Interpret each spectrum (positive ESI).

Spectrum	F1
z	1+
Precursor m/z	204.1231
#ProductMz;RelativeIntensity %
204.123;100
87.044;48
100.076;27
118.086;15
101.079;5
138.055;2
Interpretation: The ion is C9H18NO4+. RT 5.6 min. Collision energy 30.
Annotated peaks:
- 87.044 C4H7O2+
- 100.076 C5H10NO+
- 118.086 C5H12NO2+ loss of C4H6O2
- 138.055 C7H8NO2+ loss of C2H10O2
- 204.123 precursor

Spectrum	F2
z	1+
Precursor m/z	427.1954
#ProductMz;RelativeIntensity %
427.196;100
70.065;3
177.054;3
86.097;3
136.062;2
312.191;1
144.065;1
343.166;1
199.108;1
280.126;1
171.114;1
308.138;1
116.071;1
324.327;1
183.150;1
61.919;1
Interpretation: Likely formula C17H32N4O6 ([M+K]+, ion C17H32KN4O6+). This ion alone may not settle the call. RT 5.6 min. Collision energy 30.
Annotated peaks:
- 70.065 C4H8N+
- 86.097 C5H12N+
- 116.071 C5H10NO2+
- 144.065 C6H10NO3+
- 171.114 C8H15N2O2+
- 183.150 C10H19N2O+
- 199.108 C9H15N2O3+
- 312.191 C15H26N3O4+
- 427.196 precursor

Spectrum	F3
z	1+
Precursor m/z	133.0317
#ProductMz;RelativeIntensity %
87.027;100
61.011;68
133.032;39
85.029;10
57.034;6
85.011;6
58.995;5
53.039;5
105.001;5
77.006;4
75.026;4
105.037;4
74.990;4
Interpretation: The ion is C5H9O2S+. RT 5.6 min. Collision energy 30.
Annotated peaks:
- 53.039 C4H5+ loss of CH4O2S
- 57.034 C3H5O+ loss of C2H4OS
- 58.995 C2H3S+ loss of C3H6O2
- 61.011 C2H5S+ loss of C3H4O2
- 74.990 C2H3OS+ loss of C3H6O
- 75.026 C3H7S+ loss of C2H2O2
- 77.006 C2H5OS+ loss of C3H4O
- 85.011 C4H5S+ loss of CH4O2
- 85.029 C4H5O2+ loss of CH4S
- 87.027 C4H7S+ loss of CH2O2
- 105.001 C3H5O2S+ loss of C2H4
- 105.037 C4H9OS+ loss of CO
- 133.032 precursor

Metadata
Acquired on: Thermo Q Exactive HF hybrid Orbitrap
Preparation in this study: Intestinal content lysed in acetonitrile/methanol/ammonium bicarbonate, protein precipitated with methanol, MTBE liquid-liquid extraction, hydrophilic phase analysed by HILIC ( XBridge BEH Amide) on Q Exactive HF, positive mode.
Sample: run type: pooled QC; chromatography: HILIC; XBridge BEH Amide (100 x 2.1mm,2.5um); material: Feces
Study: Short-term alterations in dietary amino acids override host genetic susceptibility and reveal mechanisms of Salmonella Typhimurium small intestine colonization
